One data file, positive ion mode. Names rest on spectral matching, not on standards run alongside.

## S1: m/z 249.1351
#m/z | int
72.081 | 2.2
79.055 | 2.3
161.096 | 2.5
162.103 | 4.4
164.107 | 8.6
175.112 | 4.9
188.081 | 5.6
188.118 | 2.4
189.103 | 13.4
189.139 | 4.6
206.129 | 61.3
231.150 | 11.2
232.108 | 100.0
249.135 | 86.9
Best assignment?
Best formula C12H16N4O2 as [M+H]+; not identified further. RT 156 s.
Peaks:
  162.103 C9H12N3+ (C3H5NO2 lost)
  164.107 C10H14NO+ (C2H3N3O lost)
  188.081 C10H10N3O+ (C2H7NO lost)
  189.103 C11H13N2O+ (CH4N2O lost)
  206.129 C11H16N3O+ (HNCO lost)
  232.108 C12H14N3O2+ (NH3 lost)
  249.135 C12H17N4O2+ (precursor)

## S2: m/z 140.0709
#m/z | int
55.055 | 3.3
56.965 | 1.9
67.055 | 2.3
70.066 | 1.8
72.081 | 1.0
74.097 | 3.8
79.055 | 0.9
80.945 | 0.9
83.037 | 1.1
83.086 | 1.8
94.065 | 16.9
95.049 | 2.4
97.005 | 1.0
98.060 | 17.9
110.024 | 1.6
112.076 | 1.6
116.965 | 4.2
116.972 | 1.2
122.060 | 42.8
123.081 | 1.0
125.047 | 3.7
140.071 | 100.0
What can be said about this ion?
Composition C7H10NO2+; not identified further. RT 159 s.
Peaks:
  55.055 C4H7+ (C3H3NO2 lost)
  67.055 C5H7+ (C2H3NO2 lost)
  70.066 C4H8N+ (C3H2O2 lost)
  94.065 C6H8N+ (CH2O2 lost)
  95.049 C6H7O+ (CH3NO lost)
  98.060 C5H8NO+ (C2H2O lost)
  122.060 C7H8NO+ (H2O lost)
  140.071 C7H10NO2+ (precursor)

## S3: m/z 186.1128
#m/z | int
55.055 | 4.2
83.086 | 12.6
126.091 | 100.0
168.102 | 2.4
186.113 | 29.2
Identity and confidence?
Composition C9H16NO3+; not identified further. RT 159 s.
Peaks:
  55.055 C4H7+
  83.086 C6H11+
  126.091 C7H12NO+ (C2H4O2 lost)
  186.113 C9H16NO3+ (precursor)

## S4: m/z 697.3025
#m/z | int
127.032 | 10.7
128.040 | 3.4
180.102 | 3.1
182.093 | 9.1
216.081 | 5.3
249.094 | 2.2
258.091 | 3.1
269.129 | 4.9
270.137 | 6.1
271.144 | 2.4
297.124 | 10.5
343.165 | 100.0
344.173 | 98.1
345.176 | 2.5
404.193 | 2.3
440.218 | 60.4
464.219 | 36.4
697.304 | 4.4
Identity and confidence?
No confident match or formula. RT 160 s.

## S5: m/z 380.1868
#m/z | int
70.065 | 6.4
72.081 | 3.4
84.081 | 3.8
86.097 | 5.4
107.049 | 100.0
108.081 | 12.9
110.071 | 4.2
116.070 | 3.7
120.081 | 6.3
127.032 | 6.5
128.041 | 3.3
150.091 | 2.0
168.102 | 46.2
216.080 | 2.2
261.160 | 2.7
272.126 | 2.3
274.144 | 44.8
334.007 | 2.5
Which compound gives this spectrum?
Composition C23H26NO4+; not identified further. RT 162 s.
Peaks:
  70.065 C4H8N+
  86.097 C5H12N+
  107.049 C7H7O+
  108.081 C7H10N+
  120.081 C8H10N+
  168.102 C9H14NO2+
  274.144 C16H20NO3+

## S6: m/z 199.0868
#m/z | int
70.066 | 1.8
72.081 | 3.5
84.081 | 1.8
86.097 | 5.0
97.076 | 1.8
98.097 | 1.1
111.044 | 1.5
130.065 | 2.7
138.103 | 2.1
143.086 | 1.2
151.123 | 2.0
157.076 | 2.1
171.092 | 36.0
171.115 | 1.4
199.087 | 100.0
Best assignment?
Composition C12H11N2O+; not identified further. RT 165 s.
Peaks:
  130.065 C9H8N+ (C3H3NO lost)
  157.076 C10H9N2+ (C2H2O lost)
  171.092 C11H11N2+ (CO lost)
  199.087 C12H11N2O+ (precursor)

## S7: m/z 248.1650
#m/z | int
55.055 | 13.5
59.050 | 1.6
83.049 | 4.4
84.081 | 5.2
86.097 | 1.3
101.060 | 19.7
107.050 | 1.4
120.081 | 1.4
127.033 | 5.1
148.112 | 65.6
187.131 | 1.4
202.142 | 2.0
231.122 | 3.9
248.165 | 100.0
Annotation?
Composition C15H22NO2+; not identified further. RT 169 s.
Peaks:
  55.055 C4H7+
  83.049 C5H7O+
  84.081 C5H10N+
  101.060 C5H9O2+
  148.112 C10H14N+
  248.165 C15H22NO2+ (precursor)

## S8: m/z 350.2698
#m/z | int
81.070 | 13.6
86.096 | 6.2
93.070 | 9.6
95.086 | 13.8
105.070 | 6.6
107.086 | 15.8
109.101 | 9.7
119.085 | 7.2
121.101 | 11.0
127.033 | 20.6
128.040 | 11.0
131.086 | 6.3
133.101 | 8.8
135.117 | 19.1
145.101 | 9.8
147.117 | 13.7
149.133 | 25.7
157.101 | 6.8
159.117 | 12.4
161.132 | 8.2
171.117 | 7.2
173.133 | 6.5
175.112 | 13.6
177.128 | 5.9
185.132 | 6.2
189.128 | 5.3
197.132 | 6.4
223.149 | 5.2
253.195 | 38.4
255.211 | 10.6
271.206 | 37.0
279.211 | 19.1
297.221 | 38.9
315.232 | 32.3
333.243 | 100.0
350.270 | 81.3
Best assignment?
Composition C21H36NO3+; not identified further. RT 169 s.
Peaks:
  81.070 C6H9+
  93.070 C7H9+
  95.086 C7H11+
  105.070 C8H9+
  107.086 C8H11+
  109.101 C8H13+
  119.085 C9H11+
  131.086 C10H11+
  133.101 C10H13+
  135.117 C10H15+
  145.101 C11H13+
  147.117 C11H15+
  149.133 C11H17+
  157.101 C12H13+
  159.117 C12H15+
  161.132 C12H17+
  171.117 C13H15+
  173.133 C13H17+
  175.112 C12H15O+
  177.128 C12H17O+
  185.132 C14H17+
  189.128 C13H17O+
  253.195 C19H25+ (C2H11NO3 lost)
  255.211 C19H27+ (C2H9NO3 lost)
  271.206 C19H27O+ (C2H9NO2 lost)
  279.211 C21H27+ (H9NO3 lost)
  297.221 C21H29O+ (2 H2O + NH3 lost)
  315.232 C21H31O2+ (H2O + NH3 lost)
  333.243 C21H33O3+ (NH3 lost)
  350.270 C21H36NO3+ (precursor)

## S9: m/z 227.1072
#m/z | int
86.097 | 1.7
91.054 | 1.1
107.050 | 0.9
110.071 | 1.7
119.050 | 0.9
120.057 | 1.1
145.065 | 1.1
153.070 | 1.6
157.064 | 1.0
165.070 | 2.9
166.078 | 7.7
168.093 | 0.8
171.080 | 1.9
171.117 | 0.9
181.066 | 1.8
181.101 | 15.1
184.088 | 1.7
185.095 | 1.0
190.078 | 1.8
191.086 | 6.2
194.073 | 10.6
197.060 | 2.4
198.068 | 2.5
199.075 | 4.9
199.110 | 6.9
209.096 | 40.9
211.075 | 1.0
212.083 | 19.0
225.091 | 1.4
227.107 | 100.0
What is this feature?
Composition C15H15O2+; not identified further. RT 171 s.
Peaks:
  165.070 C13H9+ (C2H6O2 lost)
  166.078 C13H10+•
  171.080 C12H11O+ (C3H4O lost)
  181.101 C14H13+ (CH2O2 lost)
  191.086 C15H11+ (2 H2O lost)
  194.073 C14H10O+•
  197.060 C13H9O2+ (C2H6 lost)
  199.075 C13H11O2+ (C2H4 lost)
  209.096 C15H13O+ (H2O lost)
  212.083 C14H12O2+•
  227.107 C15H15O2+ (precursor)

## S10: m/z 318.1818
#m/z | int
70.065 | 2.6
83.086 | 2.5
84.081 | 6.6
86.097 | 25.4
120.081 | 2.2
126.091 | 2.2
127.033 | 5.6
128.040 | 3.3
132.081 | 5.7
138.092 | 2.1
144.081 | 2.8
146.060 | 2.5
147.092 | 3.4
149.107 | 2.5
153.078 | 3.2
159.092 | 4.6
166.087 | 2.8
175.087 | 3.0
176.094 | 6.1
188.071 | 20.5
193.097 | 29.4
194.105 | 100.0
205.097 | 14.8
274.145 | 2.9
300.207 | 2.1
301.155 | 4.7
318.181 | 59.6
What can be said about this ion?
Ion formula probably C17H24N3O3+. RT 173 s.
Peaks:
  84.081 C5H10N+
  86.097 C5H12N+
  132.081 C9H10N+
  159.092 C10H11N2+
  188.071 C11H10NO2+
  193.097 C10H13N2O2+
  194.105 C10H14N2O2+•
  205.097 C11H13N2O2+
  301.155 C17H21N2O3+ (NH3 lost)
  318.181 C17H24N3O3+ (precursor)

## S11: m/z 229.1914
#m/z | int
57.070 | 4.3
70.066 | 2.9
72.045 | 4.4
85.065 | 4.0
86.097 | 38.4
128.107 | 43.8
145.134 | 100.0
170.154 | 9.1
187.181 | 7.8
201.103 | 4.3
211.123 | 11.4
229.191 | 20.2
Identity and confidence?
C12H25N2O2+; most likely C12H24N2O2 as [M+H]+. No structure assigned. RT 174 s.
Possible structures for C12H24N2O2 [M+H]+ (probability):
  0.16 CCCCC(=O)NCCCCCNC(C)=O (in silico)
  0.07 CC(=O)NCCCCCNC(=O)CC(C)C (in silico)
  0.77 not listed
Peaks:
  57.070 C4H9+
  72.045 C3H6NO+
  85.065 C5H9O+
  86.097 C5H12N+
  128.107 C7H14NO+
  145.134 C7H17N2O+ (C5H8O lost)
  170.154 C10H20NO+ (C2H5NO lost)
  187.181 C10H23N2O+ (C2H2O lost)
  229.191 C12H25N2O2+ (precursor)

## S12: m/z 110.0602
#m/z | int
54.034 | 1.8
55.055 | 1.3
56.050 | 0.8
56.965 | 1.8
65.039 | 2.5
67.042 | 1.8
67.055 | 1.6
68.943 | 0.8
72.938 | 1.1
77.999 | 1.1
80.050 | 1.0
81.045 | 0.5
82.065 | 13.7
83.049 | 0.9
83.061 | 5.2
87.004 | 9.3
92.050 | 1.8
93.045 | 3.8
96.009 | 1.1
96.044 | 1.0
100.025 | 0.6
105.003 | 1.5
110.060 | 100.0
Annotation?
Composition C6H8NO+; not identified further. RT 175 s.
Peaks:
  54.034 C3H4N+ (C3H4O lost)
  55.055 C4H7+ (C2HNO lost)
  56.050 C3H6N+ (C3H2O lost)
  65.039 C5H5+ (CH3NO lost)
  67.055 C5H7+ (HNCO lost)
  80.050 C5H6N+ (CH2O lost)
  82.065 C5H8N+ (CO lost)
  83.049 C5H7O+ (HCN lost)
  92.050 C6H6N+ (H2O lost)
  96.044 C5H6NO+ (CH2 lost)
  110.060 C6H8NO+ (precursor)

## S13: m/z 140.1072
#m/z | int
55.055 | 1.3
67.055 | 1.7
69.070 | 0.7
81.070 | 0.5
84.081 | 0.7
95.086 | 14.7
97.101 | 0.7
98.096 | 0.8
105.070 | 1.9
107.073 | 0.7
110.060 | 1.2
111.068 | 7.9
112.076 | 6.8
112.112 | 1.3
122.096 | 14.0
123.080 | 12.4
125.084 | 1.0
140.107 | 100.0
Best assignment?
Composition C8H14NO+; not identified further. RT 176 s.
Peaks:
  55.055 C4H7+ (C4H7NO lost)
  67.055 C5H7+ (C3H7NO lost)
  69.070 C5H9+ (C3H5NO lost)
  84.081 C5H10N+ (C3H4O lost)
  95.086 C7H11+ (CH3NO lost)
  97.101 C7H13+ (HNCO lost)
  98.096 C6H12N+ (C2H2O lost)
  105.070 C8H9+ (H2O + NH3 lost)
  110.060 C6H8NO+ (C2H6 lost)
  112.076 C6H10NO+ (C2H4 lost)
  112.112 C7H14N+ (CO lost)
  122.096 C8H12N+ (H2O lost)
  123.080 C8H11O+ (NH3 lost)
  140.107 C8H14NO+ (precursor)

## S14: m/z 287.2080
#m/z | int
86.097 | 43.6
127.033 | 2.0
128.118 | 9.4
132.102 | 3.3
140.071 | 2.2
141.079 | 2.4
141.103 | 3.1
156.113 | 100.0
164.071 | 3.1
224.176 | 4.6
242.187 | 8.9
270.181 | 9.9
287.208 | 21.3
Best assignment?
C13H27N4O3+; most likely C13H26N4O3 as [M+H]+. No structure assigned. RT 178 s.
Peaks:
  86.097 C5H12N+
  128.118 C6H14N3+
  156.113 C7H14N3O+
  224.176 C12H22N3O+ (CH5NO2 lost)
  242.187 C12H24N3O2+ (CH3NO lost)
  270.181 C13H24N3O3+ (NH3 lost)
  287.208 C13H27N4O3+ (precursor)

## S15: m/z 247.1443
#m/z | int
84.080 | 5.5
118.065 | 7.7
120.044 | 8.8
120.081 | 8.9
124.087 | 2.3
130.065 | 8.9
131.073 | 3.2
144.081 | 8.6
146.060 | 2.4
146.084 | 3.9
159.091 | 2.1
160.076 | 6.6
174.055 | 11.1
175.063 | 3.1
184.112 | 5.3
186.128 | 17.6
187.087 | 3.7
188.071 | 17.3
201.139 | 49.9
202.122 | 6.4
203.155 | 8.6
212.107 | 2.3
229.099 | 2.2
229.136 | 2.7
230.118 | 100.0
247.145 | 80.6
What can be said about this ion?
Composition C14H19N2O2+; not identified further. RT 178 s.
Peaks:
  118.065 C8H8N+
  120.044 C7H6NO+
  120.081 C8H10N+
  130.065 C9H8N+
  144.081 C10H10N+
  160.076 C10H10NO+ (C4H9NO lost)
  174.055 C10H8NO2+ (C4H11N lost)
  184.112 C13H14N+ (CH5NO2 lost)
  186.128 C13H16N+ (CH3NO2 lost)
  188.071 C11H10NO2+ (C3H9N lost)
  201.139 C13H17N2+ (CH2O2 lost)
  202.122 C13H16NO+ (CH3NO lost)
  203.155 C13H19N2+ (CO2 lost)
  230.118 C14H16NO2+ (NH3 lost)
  247.145 C14H19N2O2+ (precursor)

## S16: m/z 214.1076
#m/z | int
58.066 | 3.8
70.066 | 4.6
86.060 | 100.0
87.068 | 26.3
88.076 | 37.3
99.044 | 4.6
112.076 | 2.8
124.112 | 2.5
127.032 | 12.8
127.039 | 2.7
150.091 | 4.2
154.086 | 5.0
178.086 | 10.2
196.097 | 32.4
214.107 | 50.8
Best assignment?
Composition C10H16NO4+; not identified further. RT 179 s.
Peaks:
  70.066 C4H8N+
  86.060 C4H8NO+
  88.076 C4H10NO+
  99.044 C5H7O2+
  150.091 C9H12NO+ (CH2O2 + H2O lost)
  154.086 C8H12NO2+ (C2H4O2 lost)
  178.086 C10H12NO2+ (2 H2O lost)
  196.097 C10H14NO3+ (H2O lost)
  214.107 C10H16NO4+ (precursor)

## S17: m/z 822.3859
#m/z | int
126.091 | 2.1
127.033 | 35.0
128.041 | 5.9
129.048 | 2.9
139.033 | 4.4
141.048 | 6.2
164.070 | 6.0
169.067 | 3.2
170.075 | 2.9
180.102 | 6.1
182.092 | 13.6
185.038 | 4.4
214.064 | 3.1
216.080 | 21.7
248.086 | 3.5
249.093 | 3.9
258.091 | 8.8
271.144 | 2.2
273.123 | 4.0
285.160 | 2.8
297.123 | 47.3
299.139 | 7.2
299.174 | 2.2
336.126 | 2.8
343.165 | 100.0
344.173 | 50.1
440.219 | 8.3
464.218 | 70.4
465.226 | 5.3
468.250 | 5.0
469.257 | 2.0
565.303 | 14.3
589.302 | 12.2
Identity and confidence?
Unassigned. RT 180 s.

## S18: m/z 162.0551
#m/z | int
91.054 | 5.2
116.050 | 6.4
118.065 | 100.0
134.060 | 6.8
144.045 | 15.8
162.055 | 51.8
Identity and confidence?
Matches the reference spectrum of Indole-3-carboxylic acid. Formula C9H7NO2, ion [M+H]+, structure O=C(O)c1c[nH]c2ccccc12. RT 180 s.
Peaks:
  91.054 C7H7+ (C2HNO2 lost)
  116.050 C8H6N+ (CH2O2 lost)
  118.065 C8H8N+ (CO2 lost)
  134.060 C8H8NO+ (CO lost)
  144.045 C9H6NO+ (H2O lost)
  162.055 C9H8NO2+ (precursor)

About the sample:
Source given for the study: environmental samples
Mass spectrometer: Q Exactive
Method: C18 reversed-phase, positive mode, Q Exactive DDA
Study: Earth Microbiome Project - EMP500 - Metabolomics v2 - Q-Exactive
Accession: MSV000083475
